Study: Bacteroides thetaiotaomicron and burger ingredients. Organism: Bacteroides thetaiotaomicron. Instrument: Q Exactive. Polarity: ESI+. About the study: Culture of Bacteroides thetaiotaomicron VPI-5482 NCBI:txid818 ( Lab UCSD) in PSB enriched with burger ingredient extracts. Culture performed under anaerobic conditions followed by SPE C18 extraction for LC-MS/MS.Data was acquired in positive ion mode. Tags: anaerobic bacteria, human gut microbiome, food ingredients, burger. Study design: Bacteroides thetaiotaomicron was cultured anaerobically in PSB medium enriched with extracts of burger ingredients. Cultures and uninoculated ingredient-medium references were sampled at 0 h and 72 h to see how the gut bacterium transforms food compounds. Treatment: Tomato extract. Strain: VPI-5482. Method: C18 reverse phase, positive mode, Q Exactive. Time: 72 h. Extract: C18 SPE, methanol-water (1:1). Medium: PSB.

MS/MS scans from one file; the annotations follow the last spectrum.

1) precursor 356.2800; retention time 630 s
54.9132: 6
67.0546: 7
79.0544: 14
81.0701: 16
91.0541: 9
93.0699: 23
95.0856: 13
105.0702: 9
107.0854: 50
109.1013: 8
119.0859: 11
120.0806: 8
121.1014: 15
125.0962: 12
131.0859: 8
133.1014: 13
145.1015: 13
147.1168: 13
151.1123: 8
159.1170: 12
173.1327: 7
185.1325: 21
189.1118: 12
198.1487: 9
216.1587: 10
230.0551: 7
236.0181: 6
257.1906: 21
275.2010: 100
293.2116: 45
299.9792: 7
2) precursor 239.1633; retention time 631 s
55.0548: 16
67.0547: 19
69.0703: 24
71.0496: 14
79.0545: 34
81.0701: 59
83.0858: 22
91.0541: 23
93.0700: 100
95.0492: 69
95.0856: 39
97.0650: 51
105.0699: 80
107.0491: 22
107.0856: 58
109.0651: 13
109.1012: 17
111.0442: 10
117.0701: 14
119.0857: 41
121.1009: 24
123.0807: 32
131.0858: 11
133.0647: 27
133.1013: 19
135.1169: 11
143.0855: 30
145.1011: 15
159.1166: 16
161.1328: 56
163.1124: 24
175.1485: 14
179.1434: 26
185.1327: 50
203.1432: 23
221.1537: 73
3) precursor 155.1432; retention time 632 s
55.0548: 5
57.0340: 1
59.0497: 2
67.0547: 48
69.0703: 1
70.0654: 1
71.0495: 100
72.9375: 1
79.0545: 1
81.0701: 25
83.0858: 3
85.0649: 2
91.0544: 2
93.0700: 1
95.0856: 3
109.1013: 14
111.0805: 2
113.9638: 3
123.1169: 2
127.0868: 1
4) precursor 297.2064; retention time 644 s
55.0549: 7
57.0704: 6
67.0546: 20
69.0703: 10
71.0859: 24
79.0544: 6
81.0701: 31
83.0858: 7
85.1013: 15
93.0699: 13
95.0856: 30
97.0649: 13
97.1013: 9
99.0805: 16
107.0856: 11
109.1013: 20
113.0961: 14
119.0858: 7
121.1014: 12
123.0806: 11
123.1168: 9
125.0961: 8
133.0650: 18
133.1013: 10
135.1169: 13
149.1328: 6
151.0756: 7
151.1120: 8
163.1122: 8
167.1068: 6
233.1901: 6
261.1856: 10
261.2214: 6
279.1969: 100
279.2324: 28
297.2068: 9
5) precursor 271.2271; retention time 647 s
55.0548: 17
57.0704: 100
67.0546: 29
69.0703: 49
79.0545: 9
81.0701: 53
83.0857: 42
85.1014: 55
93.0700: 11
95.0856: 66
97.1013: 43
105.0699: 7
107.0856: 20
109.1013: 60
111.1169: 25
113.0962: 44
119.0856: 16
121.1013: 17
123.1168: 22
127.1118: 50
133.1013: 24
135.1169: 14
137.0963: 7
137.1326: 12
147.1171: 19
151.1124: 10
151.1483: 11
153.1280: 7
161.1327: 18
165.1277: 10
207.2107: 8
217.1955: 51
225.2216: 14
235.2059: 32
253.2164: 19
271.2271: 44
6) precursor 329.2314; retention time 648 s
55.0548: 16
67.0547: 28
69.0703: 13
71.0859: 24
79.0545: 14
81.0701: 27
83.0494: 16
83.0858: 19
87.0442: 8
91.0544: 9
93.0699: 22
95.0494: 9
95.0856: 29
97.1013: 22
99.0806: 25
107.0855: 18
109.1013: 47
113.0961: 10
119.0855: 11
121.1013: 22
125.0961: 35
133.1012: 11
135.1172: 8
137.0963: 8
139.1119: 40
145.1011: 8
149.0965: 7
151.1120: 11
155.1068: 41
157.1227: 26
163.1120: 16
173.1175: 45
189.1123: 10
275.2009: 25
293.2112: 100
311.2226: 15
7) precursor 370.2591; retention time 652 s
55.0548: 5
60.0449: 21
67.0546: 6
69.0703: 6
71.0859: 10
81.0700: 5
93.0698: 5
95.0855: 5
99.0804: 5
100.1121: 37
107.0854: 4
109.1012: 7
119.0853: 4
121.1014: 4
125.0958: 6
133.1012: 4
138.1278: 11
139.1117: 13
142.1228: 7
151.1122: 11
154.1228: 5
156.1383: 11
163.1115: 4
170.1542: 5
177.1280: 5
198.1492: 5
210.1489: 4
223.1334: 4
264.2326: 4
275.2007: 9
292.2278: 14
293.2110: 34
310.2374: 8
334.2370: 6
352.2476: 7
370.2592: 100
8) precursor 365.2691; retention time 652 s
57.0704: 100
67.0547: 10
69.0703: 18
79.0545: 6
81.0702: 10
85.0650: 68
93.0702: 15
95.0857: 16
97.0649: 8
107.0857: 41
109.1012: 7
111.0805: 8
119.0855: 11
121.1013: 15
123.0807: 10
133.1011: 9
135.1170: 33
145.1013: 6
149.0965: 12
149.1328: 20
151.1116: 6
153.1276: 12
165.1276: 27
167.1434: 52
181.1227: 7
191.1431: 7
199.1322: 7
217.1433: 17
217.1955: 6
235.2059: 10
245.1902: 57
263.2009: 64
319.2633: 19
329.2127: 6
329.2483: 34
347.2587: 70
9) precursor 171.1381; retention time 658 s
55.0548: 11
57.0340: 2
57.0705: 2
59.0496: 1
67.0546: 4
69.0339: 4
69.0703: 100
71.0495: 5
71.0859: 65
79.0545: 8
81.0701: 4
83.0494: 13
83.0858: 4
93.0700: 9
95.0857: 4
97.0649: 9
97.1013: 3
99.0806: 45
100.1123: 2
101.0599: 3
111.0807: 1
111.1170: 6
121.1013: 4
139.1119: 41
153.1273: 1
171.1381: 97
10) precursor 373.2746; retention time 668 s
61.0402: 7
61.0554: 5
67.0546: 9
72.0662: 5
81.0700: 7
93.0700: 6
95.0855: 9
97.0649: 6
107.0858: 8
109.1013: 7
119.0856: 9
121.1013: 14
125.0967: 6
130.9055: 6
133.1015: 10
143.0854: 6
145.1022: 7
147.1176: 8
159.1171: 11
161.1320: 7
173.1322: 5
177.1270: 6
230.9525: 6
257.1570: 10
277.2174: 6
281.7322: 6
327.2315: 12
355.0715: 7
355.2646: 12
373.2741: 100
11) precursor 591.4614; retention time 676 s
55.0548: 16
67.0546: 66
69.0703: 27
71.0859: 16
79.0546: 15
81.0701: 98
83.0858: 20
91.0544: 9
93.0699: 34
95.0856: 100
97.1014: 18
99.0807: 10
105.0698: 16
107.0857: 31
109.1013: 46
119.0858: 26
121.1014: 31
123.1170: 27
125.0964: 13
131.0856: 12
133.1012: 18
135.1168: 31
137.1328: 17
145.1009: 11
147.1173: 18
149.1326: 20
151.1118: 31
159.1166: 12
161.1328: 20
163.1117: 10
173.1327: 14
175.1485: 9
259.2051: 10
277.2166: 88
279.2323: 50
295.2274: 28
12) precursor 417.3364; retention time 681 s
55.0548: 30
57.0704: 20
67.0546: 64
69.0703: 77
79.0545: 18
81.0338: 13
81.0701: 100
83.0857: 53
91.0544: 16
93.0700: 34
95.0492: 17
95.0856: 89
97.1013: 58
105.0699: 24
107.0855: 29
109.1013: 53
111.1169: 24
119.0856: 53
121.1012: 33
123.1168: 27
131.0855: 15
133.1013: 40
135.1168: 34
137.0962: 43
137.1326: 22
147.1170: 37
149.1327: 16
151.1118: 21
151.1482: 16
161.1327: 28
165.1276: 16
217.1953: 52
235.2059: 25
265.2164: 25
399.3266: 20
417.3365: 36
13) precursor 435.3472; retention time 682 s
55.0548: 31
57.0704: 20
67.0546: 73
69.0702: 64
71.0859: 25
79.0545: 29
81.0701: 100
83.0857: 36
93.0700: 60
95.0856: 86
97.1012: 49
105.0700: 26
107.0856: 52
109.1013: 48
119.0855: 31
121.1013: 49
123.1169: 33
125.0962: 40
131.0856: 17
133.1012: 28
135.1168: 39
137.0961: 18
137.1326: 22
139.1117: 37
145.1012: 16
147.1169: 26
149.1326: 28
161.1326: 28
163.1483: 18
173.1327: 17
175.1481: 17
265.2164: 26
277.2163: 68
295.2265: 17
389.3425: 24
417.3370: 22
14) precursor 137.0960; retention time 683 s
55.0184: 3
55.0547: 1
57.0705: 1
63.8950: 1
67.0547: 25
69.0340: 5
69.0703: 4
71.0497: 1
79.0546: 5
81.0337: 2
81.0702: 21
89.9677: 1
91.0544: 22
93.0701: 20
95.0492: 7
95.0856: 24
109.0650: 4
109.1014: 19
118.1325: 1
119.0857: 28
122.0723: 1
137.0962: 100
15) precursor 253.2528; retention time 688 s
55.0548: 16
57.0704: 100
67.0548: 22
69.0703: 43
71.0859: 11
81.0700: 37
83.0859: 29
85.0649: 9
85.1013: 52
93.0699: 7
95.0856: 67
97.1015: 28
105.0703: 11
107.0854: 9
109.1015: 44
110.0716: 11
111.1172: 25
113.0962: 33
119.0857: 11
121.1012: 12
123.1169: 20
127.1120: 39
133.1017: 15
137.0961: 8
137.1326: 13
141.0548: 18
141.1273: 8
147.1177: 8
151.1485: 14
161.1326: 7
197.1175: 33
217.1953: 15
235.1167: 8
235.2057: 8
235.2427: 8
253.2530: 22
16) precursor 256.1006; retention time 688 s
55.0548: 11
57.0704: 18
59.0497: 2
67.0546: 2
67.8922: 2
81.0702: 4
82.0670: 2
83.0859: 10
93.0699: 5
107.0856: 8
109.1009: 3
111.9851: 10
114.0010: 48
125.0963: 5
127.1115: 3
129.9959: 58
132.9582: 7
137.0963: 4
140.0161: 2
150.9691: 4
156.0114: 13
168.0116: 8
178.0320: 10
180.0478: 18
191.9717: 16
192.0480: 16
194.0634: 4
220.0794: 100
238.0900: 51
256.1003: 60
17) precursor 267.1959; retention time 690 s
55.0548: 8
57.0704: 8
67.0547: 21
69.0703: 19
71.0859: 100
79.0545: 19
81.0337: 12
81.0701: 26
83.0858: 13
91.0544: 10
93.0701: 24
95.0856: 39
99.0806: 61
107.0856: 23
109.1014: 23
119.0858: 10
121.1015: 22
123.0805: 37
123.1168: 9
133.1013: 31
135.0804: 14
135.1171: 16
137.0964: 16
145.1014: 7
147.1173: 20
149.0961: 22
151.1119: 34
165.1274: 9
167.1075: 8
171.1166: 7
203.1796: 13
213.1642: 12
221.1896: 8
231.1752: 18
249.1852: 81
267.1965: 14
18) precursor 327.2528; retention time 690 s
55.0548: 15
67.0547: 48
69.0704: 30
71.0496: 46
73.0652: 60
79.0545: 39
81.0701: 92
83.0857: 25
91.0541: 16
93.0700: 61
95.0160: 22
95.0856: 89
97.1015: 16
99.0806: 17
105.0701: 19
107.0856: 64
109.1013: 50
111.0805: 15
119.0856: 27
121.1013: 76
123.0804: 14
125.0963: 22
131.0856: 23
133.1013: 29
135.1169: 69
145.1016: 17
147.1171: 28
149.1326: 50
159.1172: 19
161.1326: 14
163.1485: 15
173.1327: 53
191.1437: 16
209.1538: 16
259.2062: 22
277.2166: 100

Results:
1 (356.2800): Ion formula probably C20H38NO4+.
Fragment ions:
- m/z 293.2116 C18H29O3+ (C2H9NO lost)
- m/z 275.2010 C18H27O2+ (C2H11NO2 lost)
- m/z 257.1906 C18H25O+ (C2H13NO3 lost)
- m/z 216.1587 C11H22NO3+
- m/z 198.1487 C11H20NO2+
- m/z 189.1118 C9H17O4+
- m/z 185.1325 C14H17+
- m/z 173.1327 C13H17+
- m/z 159.1170 C12H15+
- m/z 151.1123 C10H15O+
- m/z 147.1168 C11H15+
- m/z 145.1015 C11H13+
- m/z 133.1014 C10H13+
- m/z 131.0859 C10H11+
- m/z 125.0962 C8H13O+
- m/z 121.1014 C9H13+
- m/z 119.0859 C9H11+
- m/z 109.1013 C8H13+
- m/z 107.0854 C8H11+
- m/z 105.0702 C8H9+
- m/z 95.0856 C7H11+
- m/z 93.0699 C7H9+
- m/z 91.0541 C7H7+
- m/z 81.0701 C6H9+
- m/z 79.0544 C6H7+
- m/z 67.0546 C5H7+
2 (239.1633): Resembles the [M+H-2H2O]+ spectrum of FA 18:2;O3 (m/z 293.2111); the precursor differs by -C4H6. (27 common, 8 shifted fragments) Ion formula C14H23O3+. Treat the relationship as a lead only.
Fragment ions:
- m/z 221.1537 C14H21O2+ (H2O lost)
- m/z 203.1432 C14H19O+ (2 H2O lost)
- m/z 185.1327 C14H17+ (3 H2O lost)
- m/z 175.1485 C13H19+ (CH2O2 + H2O lost)
- m/z 163.1124 C11H15O+ (C3H8O2 lost)
- m/z 161.1328 C12H17+ (C2H6O3 lost)
- m/z 159.1166 C12H15+ (C2H8O3 lost)
- m/z 145.1011 C11H13+ (C3H10O3 lost)
- m/z 135.1169 C10H15+
- m/z 133.1013 C10H13+
- m/z 131.0858 C10H11+
- m/z 123.0807 C8H11O+
- m/z 121.1009 C9H13+
- m/z 119.0857 C9H11+
- m/z 117.0701 C9H9+
- m/z 109.1012 C8H13+
- m/z 109.0651 C7H9O+
- m/z 107.0856 C8H11+
- m/z 107.0491 C7H7O+
- m/z 105.0699 C8H9+
- m/z 97.0650 C6H9O+
- m/z 95.0856 C7H11+
- m/z 95.0492 C6H7O+
- m/z 93.0700 C7H9+
- m/z 91.0541 C7H7+
- m/z 83.0858 C6H11+
- m/z 81.0701 C6H9+
- m/z 79.0545 C6H7+
- m/z 71.0496 C4H7O+
- m/z 69.0703 C5H9+
- m/z 67.0547 C5H7+
- m/z 55.0548 C4H7+
3 (155.1432): Ion formula C10H19O+; adduct and structure open. (p = 1.00).
Fragment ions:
- m/z 109.1013 C8H13+ (C2H6O lost)
- m/z 81.0701 C6H9+ (C4H10O lost)
- m/z 71.0495 C4H7O+ (C6H12 lost)
- m/z 67.0547 C5H7+ (C5H12O lost)
- m/z 55.0548 C4H7+
4 (297.2064): Level 3: related to FA 18:3;O, with +O -CH2 (+1.9793 Da). (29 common, 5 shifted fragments) That gives C17H28O4 ([M+H]+). The link is tentative.
Fragment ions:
- m/z 297.2068 C17H29O4+ (precursor)
- m/z 279.1969 C17H27O3+ (H2O lost)
- m/z 167.1068 C10H15O2+
- m/z 163.1122 C11H15O+
- m/z 151.1120 C10H15O+
- m/z 149.1328 C11H17+
- m/z 135.1169 C10H15+
- m/z 133.1013 C10H13+
- m/z 133.0650 C9H9O+
- m/z 125.0961 C8H13O+
- m/z 123.1168 C9H15+
- m/z 123.0806 C8H11O+
- m/z 121.1014 C9H13+
- m/z 119.0858 C9H11+
- m/z 113.0961 C7H13O+
- m/z 109.1013 C8H13+
- m/z 107.0856 C8H11+
- m/z 99.0805 C6H11O+
- m/z 97.1013 C7H13+
- m/z 97.0649 C6H9O+
- m/z 95.0856 C7H11+
- m/z 93.0699 C7H9+
- m/z 85.1013 C6H13+
- m/z 83.0858 C6H11+
- m/z 81.0701 C6H9+
- m/z 79.0544 C6H7+
- m/z 71.0859 C5H11+
- m/z 69.0703 C5H9+
- m/z 67.0546 C5H7+
- m/z 57.0704 C4H9+
- m/z 55.0549 C4H7+
5 (271.2271): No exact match. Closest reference: 9,10-Dihydroxystearic acid, CCCCCCCCC(O)C(O)CCCCCCCC(=O)O ([M+H-H2O]+ 299.2581), shifted by -28.0313 (-C2H4). 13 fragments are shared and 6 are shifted. Ion formula C16H31O3+. Treat the relationship as a lead only.
Fragment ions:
- m/z 271.2271 C16H31O3+ (precursor)
- m/z 235.2059 C16H27O+ (2 H2O lost)
- m/z 225.2216 C15H29O+ (CH2O2 lost)
- m/z 217.1955 C16H25+ (3 H2O lost)
- m/z 147.1171 C11H15+
- m/z 133.1013 C10H13+
- m/z 127.1118 C8H15O+
- m/z 123.1168 C9H15+
- m/z 119.0856 C9H11+
- m/z 113.0962 C7H13O+
- m/z 111.1169 C8H15+
- m/z 109.1013 C8H13+
- m/z 105.0699 C8H9+
- m/z 97.1013 C7H13+
- m/z 95.0856 C7H11+
- m/z 85.1014 C6H13+
- m/z 83.0857 C6H11+
- m/z 81.0701 C6H9+
- m/z 69.0703 C5H9+
- m/z 67.0546 C5H7+
- m/z 57.0704 C4H9+
- m/z 55.0548 C4H7+
6 (329.2314): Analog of FA 18:2;O; mass difference +31.9898, +O2. (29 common, 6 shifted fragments) So [M+H]+ of C18H32O5. The link is tentative.
Fragment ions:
- m/z 311.2226 C18H31O4+ (H2O lost)
- m/z 293.2112 C18H29O3+ (2 H2O lost)
- m/z 275.2009 C18H27O2+ (3 H2O lost)
- m/z 189.1123 C9H17O4+
- m/z 155.1068 C9H15O2+
- m/z 145.1011 C11H13+
- m/z 139.1119 C9H15O+
- m/z 135.1172 C10H15+
- m/z 133.1012 C10H13+
- m/z 125.0961 C8H13O+
- m/z 121.1013 C9H13+
- m/z 119.0855 C9H11+
- m/z 109.1013 C8H13+
- m/z 107.0855 C8H11+
- m/z 99.0806 C6H11O+
- m/z 97.1013 C7H13+
- m/z 95.0856 C7H11+
- m/z 93.0699 C7H9+
- m/z 91.0544 C7H7+
- m/z 87.0442 C4H7O2+
- m/z 83.0858 C6H11+
- m/z 83.0494 C5H7O+
- m/z 81.0701 C6H9+
- m/z 79.0545 C6H7+
- m/z 71.0859 C5H11+
- m/z 69.0703 C5H9+
- m/z 67.0547 C5H7+
- m/z 55.0548 C4H7+
7 (370.2591): Ion formula C20H36NO5+; adduct and structure open.
Fragment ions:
- m/z 370.2592 C20H36NO5+ (precursor)
- m/z 352.2476 C20H34NO4+ (H2O lost)
- m/z 334.2370 C20H32NO3+ (2 H2O lost)
- m/z 310.2374 C18H32NO3+ (C2H4O2 lost)
- m/z 293.2110 C18H29O3+ (C2H7NO2 lost)
- m/z 292.2278 C18H30NO2+ (C2H6O3 lost)
- m/z 275.2007 C18H27O2+ (C2H9NO3 lost)
- m/z 264.2326 C17H30NO+
- m/z 223.1334 C13H19O3+
- m/z 210.1489 C12H20NO2+
- m/z 198.1492 C11H20NO2+
- m/z 177.1280 C12H17O+
- m/z 170.1542 C10H20NO+
- m/z 163.1115 C11H15O+
- m/z 156.1383 C9H18NO+
- m/z 154.1228 C9H16NO+
- m/z 151.1122 C10H15O+
- m/z 142.1228 C8H16NO+
- m/z 139.1117 C9H15O+
- m/z 138.1278 C9H16N+
- m/z 133.1012 C10H13+
- m/z 125.0958 C8H13O+
- m/z 121.1014 C9H13+
- m/z 119.0853 C9H11+
- m/z 109.1012 C8H13+
- m/z 107.0854 C8H11+
- m/z 100.1121 C6H14N+
- m/z 99.0804 C6H11O+
- m/z 95.0855 C7H11+
- m/z 93.0698 C7H9+
- m/z 81.0700 C6H9+
- m/z 71.0859 C5H11+
- m/z 69.0703 C5H9+
- m/z 67.0546 C5H7+
- m/z 60.0449 C2H6NO+
- m/z 55.0548 C4H7+
8 (365.2691): Ion formula C22H37O4+; adduct and structure open. (p = 0.92).
Fragment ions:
- m/z 347.2587 C22H35O3+ (H2O lost)
- m/z 329.2483 C22H33O2+ (2 H2O lost)
- m/z 319.2633 C21H35O2+ (CH2O2 lost)
- m/z 263.2009 C17H27O2+
- m/z 245.1902 C17H25O+
- m/z 235.2059 C16H27O+
- m/z 217.1955 C16H25+
- m/z 217.1433 C11H21O4+
- m/z 199.1322 C11H19O3+
- m/z 191.1431 C13H19O+
- m/z 181.1227 C11H17O2+
- m/z 167.1434 C11H19O+
- m/z 165.1276 C11H17O+
- m/z 153.1276 C10H17O+
- m/z 151.1116 C10H15O+
- m/z 149.1328 C11H17+
- m/z 149.0965 C10H13O+
- m/z 145.1013 C11H13+
- m/z 135.1170 C10H15+
- m/z 133.1011 C10H13+
- m/z 123.0807 C8H11O+
- m/z 121.1013 C9H13+
- m/z 119.0855 C9H11+
- m/z 111.0805 C7H11O+
- m/z 109.1012 C8H13+
- m/z 107.0857 C8H11+
- m/z 97.0649 C6H9O+
- m/z 95.0857 C7H11+
- m/z 93.0702 C7H9+
- m/z 85.0650 C5H9O+
- m/z 81.0702 C6H9+
- m/z 79.0545 C6H7+
- m/z 69.0703 C5H9+
- m/z 67.0547 C5H7+
- m/z 57.0704 C4H9+
9 (171.1381): Ion formula C10H19O2+; adduct and structure open. (p = 1.00).
Fragment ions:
- m/z 171.1381 C10H19O2+ (precursor)
- m/z 139.1119 C9H15O+ (CH4O lost)
- m/z 111.1170 C8H15+ (C2H4O2 lost)
- m/z 99.0806 C6H11O+ (C4H8O lost)
- m/z 97.0649 C6H9O+ (C4H10O lost)
- m/z 95.0857 C7H11+ (C3H8O2 lost)
- m/z 93.0700 C7H9+ (C3H10O2 lost)
- m/z 83.0494 C5H7O+ (C5H12O lost)
- m/z 79.0545 C6H7+ (C4H12O2 lost)
- m/z 71.0859 C5H11+
- m/z 71.0495 C4H7O+
- m/z 69.0703 C5H9+
- m/z 67.0546 C5H7+
- m/z 55.0548 C4H7+
10 (373.2746): Ion formula C24H37O3+; adduct and structure open.
Fragment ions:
- m/z 373.2741 C24H37O3+ (precursor)
- m/z 355.2646 C24H35O2+ (H2O lost)
- m/z 327.2315 C22H31O2+ (C2H6O lost)
- m/z 277.2174 C18H29O2+ (C6H8O lost)
- m/z 177.1270 C12H17O+
- m/z 173.1322 C13H17+
- m/z 161.1320 C12H17+
- m/z 159.1171 C12H15+
- m/z 147.1176 C11H15+
- m/z 145.1022 C11H13+
- m/z 143.0854 C11H11+
- m/z 133.1015 C10H13+
- m/z 125.0967 C8H13O+
- m/z 121.1013 C9H13+
- m/z 119.0856 C9H11+
- m/z 109.1013 C8H13+
- m/z 107.0858 C8H11+
- m/z 97.0649 C6H9O+
- m/z 95.0855 C7H11+
- m/z 93.0700 C7H9+
- m/z 81.0700 C6H9+
- m/z 67.0546 C5H7+
11 (591.4614): Ion formula C36H63O6+; adduct and structure open.
Fragment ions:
- m/z 295.2274 C18H31O3+
- m/z 279.2323 C18H31O2+
- m/z 277.2166 C18H29O2+
- m/z 259.2051 C18H27O+
- m/z 175.1485 C13H19+
- m/z 173.1327 C13H17+
- m/z 163.1117 C11H15O+
- m/z 161.1328 C12H17+
- m/z 159.1166 C12H15+
- m/z 151.1118 C10H15O+
- m/z 149.1326 C11H17+
- m/z 147.1173 C11H15+
- m/z 145.1009 C11H13+
- m/z 137.1328 C10H17+
- m/z 135.1168 C10H15+
- m/z 133.1012 C10H13+
- m/z 131.0856 C10H11+
- m/z 125.0964 C8H13O+
- m/z 123.1170 C9H15+
- m/z 121.1014 C9H13+
- m/z 119.0858 C9H11+
- m/z 109.1013 C8H13+
- m/z 107.0857 C8H11+
- m/z 105.0698 C8H9+
- m/z 99.0807 C6H11O+
- m/z 97.1014 C7H13+
- m/z 95.0856 C7H11+
- m/z 93.0699 C7H9+
- m/z 91.0544 C7H7+
- m/z 83.0858 C6H11+
- m/z 81.0701 C6H9+
- m/z 79.0546 C6H7+
- m/z 71.0859 C5H11+
- m/z 69.0703 C5H9+
- m/z 67.0546 C5H7+
- m/z 55.0548 C4H7+
12 (417.3364): Ion formula C27H45O3+; adduct and structure open.
Fragment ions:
- m/z 417.3365 C27H45O3+ (precursor)
- m/z 399.3266 C27H43O2+ (H2O lost)
- m/z 265.2164 C17H29O2+
- m/z 235.2059 C16H27O+
- m/z 217.1953 C16H25+
- m/z 165.1276 C11H17O+
- m/z 161.1327 C12H17+
- m/z 151.1482 C11H19+
- m/z 151.1118 C10H15O+
- m/z 149.1327 C11H17+
- m/z 147.1170 C11H15+
- m/z 137.1326 C10H17+
- m/z 137.0962 C9H13O+
- m/z 135.1168 C10H15+
- m/z 133.1013 C10H13+
- m/z 131.0855 C10H11+
- m/z 123.1168 C9H15+
- m/z 121.1012 C9H13+
- m/z 119.0856 C9H11+
- m/z 111.1169 C8H15+
- m/z 109.1013 C8H13+
- m/z 107.0855 C8H11+
- m/z 105.0699 C8H9+
- m/z 97.1013 C7H13+
- m/z 95.0856 C7H11+
- m/z 95.0492 C6H7O+
- m/z 93.0700 C7H9+
- m/z 91.0544 C7H7+
- m/z 83.0857 C6H11+
- m/z 81.0701 C6H9+
- m/z 81.0338 C5H5O+
- m/z 79.0545 C6H7+
- m/z 69.0703 C5H9+
- m/z 67.0546 C5H7+
- m/z 57.0704 C4H9+
- m/z 55.0548 C4H7+
13 (435.3472): Ion formula C27H47O4+; adduct and structure open. (p = 0.97).
Fragment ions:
- m/z 417.3370 C27H45O3+ (H2O lost)
- m/z 389.3425 C26H45O2+ (CH2O2 lost)
- m/z 295.2265 C18H31O3+
- m/z 277.2163 C18H29O2+
- m/z 265.2164 C17H29O2+
- m/z 175.1481 C13H19+
- m/z 173.1327 C13H17+
- m/z 163.1483 C12H19+
- m/z 161.1326 C12H17+
- m/z 149.1326 C11H17+
- m/z 147.1169 C11H15+
- m/z 145.1012 C11H13+
- m/z 139.1117 C9H15O+
- m/z 137.1326 C10H17+
- m/z 137.0961 C9H13O+
- m/z 135.1168 C10H15+
- m/z 133.1012 C10H13+
- m/z 131.0856 C10H11+
- m/z 125.0962 C8H13O+
- m/z 123.1169 C9H15+
- m/z 121.1013 C9H13+
- m/z 119.0855 C9H11+
- m/z 109.1013 C8H13+
- m/z 107.0856 C8H11+
- m/z 105.0700 C8H9+
- m/z 97.1012 C7H13+
- m/z 95.0856 C7H11+
- m/z 93.0700 C7H9+
- m/z 83.0857 C6H11+
- m/z 81.0701 C6H9+
- m/z 79.0545 C6H7+
- m/z 71.0859 C5H11+
- m/z 69.0702 C5H9+
- m/z 67.0546 C5H7+
- m/z 57.0704 C4H9+
- m/z 55.0548 C4H7+
14 (137.0960): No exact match. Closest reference: 10-Hydroxydecanoic acid, O=C(O)CCCCCCCCCO ([M+H-2H2O]+ 153.1274), shifted by -16.0313 (-CH4). (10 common, 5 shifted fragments) That gives C9H13O+. The formula is firmer than the structure. Co-elutes with 12, which gives this ion as a fragment: possibly formed in the source.
Fragment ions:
- m/z 137.0962 C9H13O+ (precursor)
- m/z 119.0857 C9H11+ (H2O lost)
- m/z 109.1014 C8H13+ (CO lost)
- m/z 109.0650 C7H9O+ (C2H4 lost)
- m/z 95.0856 C7H11+ (C2H2O lost)
- m/z 95.0492 C6H7O+ (C3H6 lost)
- m/z 93.0701 C7H9+ (C2H4O lost)
- m/z 91.0544 C7H7+ (C2H6O lost)
- m/z 81.0702 C6H9+ (C3H4O lost)
- m/z 81.0337 C5H5O+ (C4H8 lost)
- m/z 79.0546 C6H7+ (C3H6O lost)
- m/z 71.0497 C4H7O+ (C5H6 lost)
- m/z 69.0703 C5H9+ (C4H4O lost)
- m/z 69.0340 C4H5O+ (C5H8 lost)
- m/z 67.0547 C5H7+ (C4H6O lost)
- m/z 57.0705 C4H9+ (C5H4O lost)
- m/z 55.0547 C4H7+ (C5H6O lost)
- m/z 55.0184 C3H3O+ (C6H10 lost)
15 (253.2528): Ion formula C17H33O+; adduct and structure open.
Fragment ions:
- m/z 253.2530 C17H33O+ (precursor)
- m/z 235.2427 C17H31+ (H2O lost)
- m/z 151.1485 C11H19+
- m/z 141.1273 C9H17O+
- m/z 137.1326 C10H17+
- m/z 127.1120 C8H15O+
- m/z 123.1169 C9H15+
- m/z 121.1012 C9H13+
- m/z 113.0962 C7H13O+
- m/z 111.1172 C8H15+
- m/z 109.1015 C8H13+
- m/z 107.0854 C8H11+
- m/z 97.1015 C7H13+
- m/z 95.0856 C7H11+
- m/z 93.0699 C7H9+
- m/z 85.1013 C6H13+
- m/z 85.0649 C5H9O+
- m/z 83.0859 C6H11+
- m/z 81.0700 C6H9+
- m/z 71.0859 C5H11+
- m/z 69.0703 C5H9+
- m/z 67.0548 C5H7+
- m/z 57.0704 C4H9+
- m/z 55.0548 C4H7+
16 (256.1006): Ion C12H18NO3S+, likely [M+H]+ of C12H17NO3S; structure open.
Fragment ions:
- m/z 256.1003 C12H18NO3S+ (precursor)
- m/z 238.0900 C12H16NO2S+ (H2O lost)
- m/z 220.0794 C12H14NOS+ (2 H2O lost)
- m/z 192.0480 C10H10NOS+ (C2H8O2 lost)
- m/z 180.0478 C9H10NOS+ (C3H8O2 lost)
- m/z 178.0320 C9H8NOS+ (C3H10O2 lost)
- m/z 168.0116 C7H6NO2S+ (C5H12O lost)
- m/z 156.0114 C6H6NO2S+
- m/z 129.9959 C4H4NO2S+
- m/z 125.0963 C8H13O+
- m/z 114.0010 C4H4NOS+
- m/z 111.9851 C4H2NOS+
- m/z 107.0856 C8H11+
- m/z 93.0699 C7H9+
- m/z 83.0859 C6H11+
- m/z 81.0702 C6H9+
- m/z 57.0704 C4H9+
- m/z 55.0548 C4H7+
17 (267.1959): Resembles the [M+H]+ spectrum of FA 18:2;O (m/z 297.2424); the precursor differs by -C2H6. (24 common, 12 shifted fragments) Likely C16H26O3, observed as [M+H]+. The scaffold is a hypothesis.
Fragment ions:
- m/z 267.1965 C16H27O3+ (precursor)
- m/z 249.1852 C16H25O2+ (H2O lost)
- m/z 231.1752 C16H23O+ (2 H2O lost)
- m/z 213.1642 C16H21+ (3 H2O lost)
- m/z 203.1796 C15H23+ (CH2O2 + H2O lost)
- m/z 165.1274 C11H17O+
- m/z 151.1119 C10H15O+
- m/z 147.1173 C11H15+
- m/z 145.1014 C11H13+
- m/z 137.0964 C9H13O+
- m/z 135.1171 C10H15+
- m/z 135.0804 C9H11O+
- m/z 133.1013 C10H13+
- m/z 123.1168 C9H15+
- m/z 123.0805 C8H11O+
- m/z 121.1015 C9H13+
- m/z 119.0858 C9H11+
- m/z 109.1014 C8H13+
- m/z 107.0856 C8H11+
- m/z 99.0806 C6H11O+
- m/z 95.0856 C7H11+
- m/z 93.0701 C7H9+
- m/z 91.0544 C7H7+
- m/z 83.0858 C6H11+
- m/z 81.0701 C6H9+
- m/z 81.0337 C5H5O+
- m/z 79.0545 C6H7+
- m/z 71.0859 C5H11+
- m/z 69.0703 C5H9+
- m/z 67.0547 C5H7+
- m/z 57.0704 C4H9+
- m/z 55.0548 C4H7+
18 (327.2528): Ion C19H35O4+, likely [M+H]+ of C19H34O4; structure open. Class: Fatty Acyls.
Fragment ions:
- m/z 277.2166 C18H29O2+ (CH6O2 lost)
- m/z 259.2062 C18H27O+ (CH8O3 lost)
- m/z 209.1538 C13H21O2+
- m/z 173.1327 C13H17+
- m/z 163.1485 C12H19+
- m/z 161.1326 C12H17+
- m/z 159.1172 C12H15+
- m/z 149.1326 C11H17+
- m/z 147.1171 C11H15+
- m/z 145.1016 C11H13+
- m/z 135.1169 C10H15+
- m/z 133.1013 C10H13+
- m/z 131.0856 C10H11+
- m/z 125.0963 C8H13O+
- m/z 123.0804 C8H11O+
- m/z 121.1013 C9H13+
- m/z 119.0856 C9H11+
- m/z 111.0805 C7H11O+
- m/z 109.1013 C8H13+
- m/z 107.0856 C8H11+
- m/z 105.0701 C8H9+
- m/z 99.0806 C6H11O+
- m/z 97.1015 C7H13+
- m/z 95.0856 C7H11+
- m/z 93.0700 C7H9+
- m/z 91.0541 C7H7+
- m/z 83.0857 C6H11+
- m/z 81.0701 C6H9+
- m/z 79.0545 C6H7+
- m/z 73.0652 C4H9O+
- m/z 71.0496 C4H7O+
- m/z 69.0704 C5H9+
- m/z 67.0547 C5H7+
- m/z 55.0548 C4H7+
